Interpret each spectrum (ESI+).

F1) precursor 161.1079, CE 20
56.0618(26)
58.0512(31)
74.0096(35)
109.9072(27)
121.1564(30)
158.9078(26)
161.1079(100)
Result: Unknown.

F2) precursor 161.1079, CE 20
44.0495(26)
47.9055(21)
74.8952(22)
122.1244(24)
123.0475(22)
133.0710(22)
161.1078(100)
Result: No annotation.

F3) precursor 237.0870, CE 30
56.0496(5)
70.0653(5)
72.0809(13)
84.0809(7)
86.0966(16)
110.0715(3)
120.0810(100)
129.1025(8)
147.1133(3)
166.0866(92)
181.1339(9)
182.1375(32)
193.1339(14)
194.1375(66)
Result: Likely formula C11H12N2O4 ([M+H]+, ion C11H13N2O4+). Likely class: Carboxylic acids and derivatives. (p = 0.90).
Chance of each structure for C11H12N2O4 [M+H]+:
  NC(=O)C(=O)NC(Cc1ccccc1)C(=O)O (in silico): 0.18
  something else: 0.82
Peaks:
  166.0866 = C9H12NO2+ (loss of C2HNO2)
  120.0810 = C8H10N+
  84.0809 = C5H10N+
  70.0653 = C4H8N+
  56.0496 = C3H6N+

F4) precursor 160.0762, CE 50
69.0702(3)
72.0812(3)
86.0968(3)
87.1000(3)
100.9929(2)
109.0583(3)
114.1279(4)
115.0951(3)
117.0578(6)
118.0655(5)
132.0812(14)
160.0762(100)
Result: Likely formula C10H9NO ([M+H]+, ion C10H10NO+). (p = 0.96).
Peaks:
  160.0762 = C10H10NO+ (precursor)
  132.0812 = C9H10N+ (loss of CO)
  118.0655 = C8H8N+ (loss of C2H2O)
  117.0578 = C8H7N+•

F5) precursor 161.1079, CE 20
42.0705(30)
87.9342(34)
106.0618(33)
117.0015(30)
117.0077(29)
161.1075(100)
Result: Unassigned.

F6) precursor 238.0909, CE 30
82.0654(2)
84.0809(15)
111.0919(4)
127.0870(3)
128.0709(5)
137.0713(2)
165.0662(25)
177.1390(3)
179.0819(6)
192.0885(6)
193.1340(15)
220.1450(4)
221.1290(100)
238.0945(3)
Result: No annotation.

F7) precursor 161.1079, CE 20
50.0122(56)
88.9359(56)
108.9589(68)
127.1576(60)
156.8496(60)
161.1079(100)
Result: Not annotated.

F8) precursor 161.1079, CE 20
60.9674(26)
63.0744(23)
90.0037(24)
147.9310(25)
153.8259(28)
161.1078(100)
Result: No annotation.

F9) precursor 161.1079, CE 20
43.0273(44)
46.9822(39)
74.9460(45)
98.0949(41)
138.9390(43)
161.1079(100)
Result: Unknown.

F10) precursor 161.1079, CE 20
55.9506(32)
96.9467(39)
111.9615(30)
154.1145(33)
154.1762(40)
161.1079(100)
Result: No confident match or formula.

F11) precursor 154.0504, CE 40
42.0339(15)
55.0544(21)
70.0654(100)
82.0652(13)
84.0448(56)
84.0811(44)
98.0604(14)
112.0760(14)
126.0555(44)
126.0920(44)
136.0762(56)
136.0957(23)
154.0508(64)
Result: Composition C7H8NO3+; not identified further. (p = 0.90).
Peaks:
  154.0508 = C7H8NO3+ (precursor)
  126.0555 = C6H8NO2+ (loss of CO)
  98.0604 = C5H8NO+ (loss of C2O2)
  84.0448 = C4H6NO+ (loss of C3H2O2)
  82.0652 = C5H8N+ (loss of C2O3)
  70.0654 = C4H8N+ (loss of C3O3)
  55.0544 = C4H7+ (loss of C3HNO3)
  42.0339 = C2H4N+

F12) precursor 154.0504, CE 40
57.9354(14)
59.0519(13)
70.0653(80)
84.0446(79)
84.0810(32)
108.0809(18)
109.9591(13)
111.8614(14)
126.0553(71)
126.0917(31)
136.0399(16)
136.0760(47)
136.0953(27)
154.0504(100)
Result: Composition C7H8NO3+; not identified further. (p = 0.90).
Peaks:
  154.0504 = C7H8NO3+ (precursor)
  136.0399 = C7H6NO2+ (loss of H2O)
  126.0553 = C6H8NO2+ (loss of CO)
  84.0446 = C4H6NO+ (loss of C3H2O2)
  70.0653 = C4H8N+ (loss of C3O3)

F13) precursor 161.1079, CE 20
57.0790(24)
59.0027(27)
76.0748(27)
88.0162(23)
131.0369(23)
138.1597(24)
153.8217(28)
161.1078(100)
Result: Unknown.

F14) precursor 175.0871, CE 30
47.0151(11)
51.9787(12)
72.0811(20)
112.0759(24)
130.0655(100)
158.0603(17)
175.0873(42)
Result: Best ion formula, uncertain: C10H11N2O+. (p = 0.84).
Chance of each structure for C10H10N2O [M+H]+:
  indole-3-acetamide, NC(=O)Cc1c[nH]c2ccccc12: 0.30
  something else: 0.70
Peaks:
  175.0873 = C10H11N2O+ (precursor)
  158.0603 = C10H8NO+ (loss of NH3)
  130.0655 = C9H8N+ (loss of CH3NO)

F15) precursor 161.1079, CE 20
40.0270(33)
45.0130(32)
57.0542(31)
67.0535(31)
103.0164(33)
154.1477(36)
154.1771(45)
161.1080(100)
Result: Unknown.

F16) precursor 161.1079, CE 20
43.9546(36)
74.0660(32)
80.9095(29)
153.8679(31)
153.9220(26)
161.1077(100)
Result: No annotation.

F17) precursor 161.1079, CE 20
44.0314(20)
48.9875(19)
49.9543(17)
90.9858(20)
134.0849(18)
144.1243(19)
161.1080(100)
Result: Unassigned.

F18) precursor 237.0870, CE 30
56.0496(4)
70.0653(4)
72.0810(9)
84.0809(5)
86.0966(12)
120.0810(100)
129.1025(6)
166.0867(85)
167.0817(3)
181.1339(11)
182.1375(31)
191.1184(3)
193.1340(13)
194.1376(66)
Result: Likely formula C11H12N2O4 ([M+H]+, ion C11H13N2O4+). Likely class: Carboxylic acids and derivatives. (p = 0.91).
Chance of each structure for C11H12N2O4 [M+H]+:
  NC(=O)C(=O)NC(Cc1ccccc1)C(=O)O (in silico): 0.18
  something else: 0.82
Peaks:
  166.0867 = C9H12NO2+ (loss of C2HNO2)
  120.0810 = C8H10N+
  84.0809 = C5H10N+

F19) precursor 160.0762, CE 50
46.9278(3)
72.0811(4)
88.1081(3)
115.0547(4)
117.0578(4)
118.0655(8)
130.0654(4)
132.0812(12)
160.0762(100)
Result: Likely formula C10H9NO ([M+H]+, ion C10H10NO+). Likely class: Indoles and derivatives. (p = 0.90).
Chance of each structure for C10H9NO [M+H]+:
  Indole-3-acetaldehyde, O=CCc1c[nH]c2ccccc12: 0.34
  something else: 0.66
Peaks:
  160.0762 = C10H10NO+ (precursor)
  132.0812 = C9H10N+ (loss of CO)
  130.0654 = C9H8N+ (loss of CH2O)
  118.0655 = C8H8N+ (loss of C2H2O)
  117.0578 = C8H7N+•
  115.0547 = C9H7+ (loss of CH3NO)

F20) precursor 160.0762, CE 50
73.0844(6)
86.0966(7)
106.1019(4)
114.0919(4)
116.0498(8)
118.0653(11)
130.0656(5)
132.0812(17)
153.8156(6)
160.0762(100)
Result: Likely formula C10H9NO ([M+H]+, ion C10H10NO+). (p = 0.97).
Chance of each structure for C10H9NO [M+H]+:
  Indole-3-acetaldehyde, O=CCc1c[nH]c2ccccc12: 0.15
  something else: 0.85
Peaks:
  160.0762 = C10H10NO+ (precursor)
  132.0812 = C9H10N+ (loss of CO)
  130.0656 = C9H8N+ (loss of CH2O)
  118.0653 = C8H8N+ (loss of C2H2O)
  116.0498 = C8H6N+ (loss of C2H4O)

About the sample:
Source: Bacteroides uniformis
Mass spectrometer: Thermo Orbitrap Exploris 480
Strain: strain H2
Medium: tryptic soy broth
Material: culture supernatant
Sample metadata: condition: MECFS; sample source: Human gut bacteria; chromatography: Reversed phase; CORTECS UPLC T3 (50 x 2.1mm, 1.6um)
Data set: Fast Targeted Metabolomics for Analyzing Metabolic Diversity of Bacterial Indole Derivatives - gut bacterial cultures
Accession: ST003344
